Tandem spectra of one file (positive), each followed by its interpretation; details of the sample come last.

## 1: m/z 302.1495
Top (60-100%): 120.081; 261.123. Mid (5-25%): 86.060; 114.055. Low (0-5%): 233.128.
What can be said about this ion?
Tentative composition C16H20N3O3+. This ion alone may not settle the call. It comes off at 3.3 min.
Peak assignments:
  m/z 86.060 C4H8NO+
  m/z 114.055 C5H8NO2+
  m/z 120.081 C8H10N+
  m/z 233.128 C13H17N2O2+ loss of C3H3NO
  m/z 261.123 C14H17N2O3+ loss of C2H3N

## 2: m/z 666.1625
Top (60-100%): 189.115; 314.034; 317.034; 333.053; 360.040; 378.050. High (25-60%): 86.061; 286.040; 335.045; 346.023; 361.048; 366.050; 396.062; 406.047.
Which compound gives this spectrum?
No confident match or formula. It comes off at 3.3 min.

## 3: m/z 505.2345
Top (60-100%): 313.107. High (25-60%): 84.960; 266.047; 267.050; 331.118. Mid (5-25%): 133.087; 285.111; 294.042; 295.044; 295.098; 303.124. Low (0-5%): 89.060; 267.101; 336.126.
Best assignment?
No confident match or formula. It comes off at 3.4 min.

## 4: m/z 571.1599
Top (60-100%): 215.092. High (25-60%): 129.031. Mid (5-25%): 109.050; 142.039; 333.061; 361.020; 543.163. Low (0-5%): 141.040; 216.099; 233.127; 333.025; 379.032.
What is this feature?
Unknown. It comes off at 3.4 min.

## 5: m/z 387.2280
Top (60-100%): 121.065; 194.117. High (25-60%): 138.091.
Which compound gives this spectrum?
Ion formula C22H31N2O4+; adduct and structure open. It comes off at 3.4 min.
Peak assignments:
  m/z 121.065 C8H9O+
  m/z 138.091 C8H12NO+
  m/z 194.117 C11H16NO2+

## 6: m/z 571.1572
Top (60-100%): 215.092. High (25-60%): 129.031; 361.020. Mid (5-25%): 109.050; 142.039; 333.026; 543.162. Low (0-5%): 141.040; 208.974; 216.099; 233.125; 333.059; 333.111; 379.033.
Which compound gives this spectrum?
No annotation. It comes off at 3.4 min.

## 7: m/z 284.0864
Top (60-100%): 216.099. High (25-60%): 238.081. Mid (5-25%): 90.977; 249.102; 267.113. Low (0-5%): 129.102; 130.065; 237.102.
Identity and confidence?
Unknown. It comes off at 3.4 min.

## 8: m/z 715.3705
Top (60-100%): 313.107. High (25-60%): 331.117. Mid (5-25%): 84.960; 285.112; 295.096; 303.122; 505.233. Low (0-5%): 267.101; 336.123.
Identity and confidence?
Unassigned. It comes off at 3.5 min.

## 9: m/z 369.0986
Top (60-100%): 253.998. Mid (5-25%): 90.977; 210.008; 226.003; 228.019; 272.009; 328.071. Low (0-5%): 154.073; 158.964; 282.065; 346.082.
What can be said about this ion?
Not annotated. It comes off at 3.6 min.

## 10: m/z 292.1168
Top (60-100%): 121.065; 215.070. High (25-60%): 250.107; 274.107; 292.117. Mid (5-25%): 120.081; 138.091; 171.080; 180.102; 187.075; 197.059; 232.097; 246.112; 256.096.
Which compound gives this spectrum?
Ion formula C15H18NO5+; adduct and structure open. It comes off at 3.6 min.
Peak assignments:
  m/z 120.081 C8H10N+
  m/z 121.065 C8H9O+
  m/z 138.091 C8H12NO+
  m/z 171.080 C12H11O+
  m/z 180.102 C10H14NO2+
  m/z 187.075 C12H11O2+
  m/z 197.059 C13H9O2+ loss of C2H9NO3
  m/z 215.070 C13H11O3+ loss of C2H7NO2
  m/z 232.097 C13H14NO3+ loss of C2H4O2
  m/z 246.112 C14H16NO3+ loss of CH2O2
  m/z 250.107 C13H16NO4+ loss of C2H2O
  m/z 256.096 C15H14NO3+ loss of 2 H2O
  m/z 274.107 C15H16NO4+ loss of H2O
  m/z 292.117 C15H18NO5+ (precursor)

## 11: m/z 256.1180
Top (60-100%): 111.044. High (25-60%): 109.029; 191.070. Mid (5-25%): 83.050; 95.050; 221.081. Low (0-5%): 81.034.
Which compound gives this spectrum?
Ion formula C12H18NO5+; adduct and structure open. It comes off at 3.6 min.
Peak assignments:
  m/z 83.050 C5H7O+
  m/z 95.050 C6H7O+
  m/z 109.029 C6H5O2+
  m/z 111.044 C6H7O2+
  m/z 191.070 C11H11O3+ loss of CH7NO2
  m/z 221.081 C12H13O4+ loss of H2O + NH3

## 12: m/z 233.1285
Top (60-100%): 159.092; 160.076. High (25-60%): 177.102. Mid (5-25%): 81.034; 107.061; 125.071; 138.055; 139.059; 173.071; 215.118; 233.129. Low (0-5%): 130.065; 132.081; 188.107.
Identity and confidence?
Likely formula C13H16N2O2 ([M+H]+, ion C13H17N2O2+). It comes off at 3.7 min.
Peak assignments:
  m/z 81.034 C5H5O+
  m/z 107.061 C6H7N2+
  m/z 125.071 C6H9N2O+
  m/z 130.065 C9H8N+
  m/z 132.081 C9H10N+
  m/z 138.055 C7H8NO2+ loss of C6H9N
  m/z 159.092 C10H11N2+ loss of C3H6O2
  m/z 160.076 C10H10NO+ loss of C3H7NO
  m/z 173.071 C10H9N2O+ loss of C3H8O
  m/z 177.102 C10H13N2O+ loss of C3H4O
  m/z 188.107 C12H14NO+ loss of CH3NO
  m/z 215.118 C13H15N2O+ loss of H2O
  m/z 233.129 C13H17N2O2+ (precursor)
Ranked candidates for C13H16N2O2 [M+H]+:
  C3:0 Serotonin, CCC(=O)NCCc1c[nH]c2ccc(O)cc12 (in silico) (10%)
  other (90%)

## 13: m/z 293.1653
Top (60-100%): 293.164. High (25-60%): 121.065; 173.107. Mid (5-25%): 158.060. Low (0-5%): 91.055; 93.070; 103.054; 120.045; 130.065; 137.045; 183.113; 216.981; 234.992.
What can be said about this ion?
Ion formula C19H21N2O+; adduct and structure open. It comes off at 3.7 min.
Peak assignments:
  m/z 93.070 C7H9+
  m/z 120.045 C7H6NO+
  m/z 121.065 C8H9O+
  m/z 158.060 C10H8NO+
  m/z 173.107 C11H13N2+
  m/z 293.164 C19H21N2O+ (precursor)

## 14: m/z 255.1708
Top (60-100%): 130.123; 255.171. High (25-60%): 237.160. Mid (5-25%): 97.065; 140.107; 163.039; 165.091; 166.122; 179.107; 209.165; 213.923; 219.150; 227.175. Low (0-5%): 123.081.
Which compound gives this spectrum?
Tentative composition C13H23N2O3+. It comes off at 3.7 min.
Peak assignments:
  m/z 97.065 C6H9O+
  m/z 123.081 C8H11O+
  m/z 130.123 C7H16NO+
  m/z 140.107 C8H14NO+
  m/z 165.091 C10H13O2+ loss of C3H10N2O
  m/z 166.122 C10H16NO+ loss of C3H7NO2
  m/z 179.107 C11H15O2+ loss of C2H8N2O
  m/z 209.165 C12H21N2O+ loss of CH2O2
  m/z 219.150 C13H19N2O+ loss of 2 H2O
  m/z 227.175 C12H23N2O2+ loss of CO
  m/z 237.160 C13H21N2O2+ loss of H2O
  m/z 255.171 C13H23N2O3+ (precursor)

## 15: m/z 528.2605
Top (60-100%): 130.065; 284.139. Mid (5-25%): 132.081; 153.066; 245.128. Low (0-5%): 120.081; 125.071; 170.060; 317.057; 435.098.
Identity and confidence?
Ion formula C30H34N5O4+; adduct and structure open. Class: Carboxylic acids and derivatives. It comes off at 3.8 min.
Peak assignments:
  m/z 130.065 C9H8N+
  m/z 132.081 C9H10N+
  m/z 153.066 C7H9N2O2+
  m/z 245.128 C14H17N2O2+
  m/z 284.139 C16H18N3O2+

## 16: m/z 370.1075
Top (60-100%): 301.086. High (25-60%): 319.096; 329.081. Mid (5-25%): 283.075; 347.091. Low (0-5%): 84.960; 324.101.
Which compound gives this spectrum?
Formula only (level 4): ion C23H16NO4+; adduct uncertain. It comes off at 3.8 min.
Peak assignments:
  m/z 283.075 C20H11O2+ loss of C3H5NO2
  m/z 301.086 C20H13O3+ loss of C3H3NO
  m/z 329.081 C21H13O4+ loss of C2H3N

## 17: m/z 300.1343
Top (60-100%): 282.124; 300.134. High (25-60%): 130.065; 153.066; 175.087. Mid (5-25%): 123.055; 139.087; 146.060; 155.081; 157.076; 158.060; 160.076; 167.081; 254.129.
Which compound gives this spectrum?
Likely formula C16H17N3O3 ([M+H]+, ion C16H18N3O3+). It comes off at 3.9 min.
Peak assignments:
  m/z 123.055 C6H7N2O+
  m/z 130.065 C9H8N+
  m/z 139.087 C7H11N2O+
  m/z 146.060 C9H8NO+
  m/z 153.066 C7H9N2O2+
  m/z 155.081 C7H11N2O2+
  m/z 157.076 C10H9N2+
  m/z 158.060 C10H8NO+
  m/z 160.076 C10H10NO+
  m/z 167.081 C8H11N2O2+
  m/z 175.087 C10H11N2O+
  m/z 254.129 C15H16N3O+ loss of CH2O2
  m/z 282.124 C16H16N3O2+ loss of H2O
  m/z 300.134 C16H18N3O3+ (precursor)
Ranked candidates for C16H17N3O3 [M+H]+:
  O=C1C2CC3(O)c4ccccc4NC3N2C(=O)C2CCCN12 (15%)
  other (85%)

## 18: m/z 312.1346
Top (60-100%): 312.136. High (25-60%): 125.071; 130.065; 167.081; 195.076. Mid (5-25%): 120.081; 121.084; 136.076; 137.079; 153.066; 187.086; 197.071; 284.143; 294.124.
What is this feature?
Likely formula C17H17N3O3 ([M+H]+, ion C17H18N3O3+). It comes off at 3.9 min.
Peak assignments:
  m/z 120.081 C8H10N+
  m/z 125.071 C6H9N2O+
  m/z 130.065 C9H8N+
  m/z 136.076 C8H10NO+
  m/z 153.066 C7H9N2O2+
  m/z 167.081 C8H11N2O2+
  m/z 187.086 C11H11N2O+
  m/z 195.076 C9H11N2O3+
  m/z 197.071 C12H9N2O+
  m/z 294.124 C17H16N3O2+ loss of H2O
  m/z 312.136 C17H18N3O3+ (precursor)

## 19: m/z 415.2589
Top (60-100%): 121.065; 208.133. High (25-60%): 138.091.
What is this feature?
Ion formula C24H35N2O4+; adduct and structure open. It comes off at 3.9 min.
Peak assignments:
  m/z 121.065 C8H9O+
  m/z 138.091 C8H12NO+
  m/z 208.133 C12H18NO2+

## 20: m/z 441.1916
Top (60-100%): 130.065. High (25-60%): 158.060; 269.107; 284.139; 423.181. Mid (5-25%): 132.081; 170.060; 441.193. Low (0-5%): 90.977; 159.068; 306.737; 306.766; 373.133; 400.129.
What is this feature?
Ion formula C26H25N4O3+; adduct and structure open. It comes off at 3.9 min.
Peak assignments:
  m/z 130.065 C9H8N+
  m/z 132.081 C9H10N+
  m/z 158.060 C10H8NO+
  m/z 170.060 C11H8NO+
  m/z 269.107 C19H13N2+
  m/z 284.139 C16H18N3O2+
  m/z 423.181 C26H23N4O2+ loss of H2O
  m/z 441.193 C26H25N4O3+ (precursor)

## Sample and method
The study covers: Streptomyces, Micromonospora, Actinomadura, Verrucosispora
Mass spectrometer: Q Exactive
Run details: strain: PTE-039; medium: medium A1; extract: ethyl acetate; material: bacterial culture crude extract; time: 7 days; method: Q Exactive, C18, positive mode
Data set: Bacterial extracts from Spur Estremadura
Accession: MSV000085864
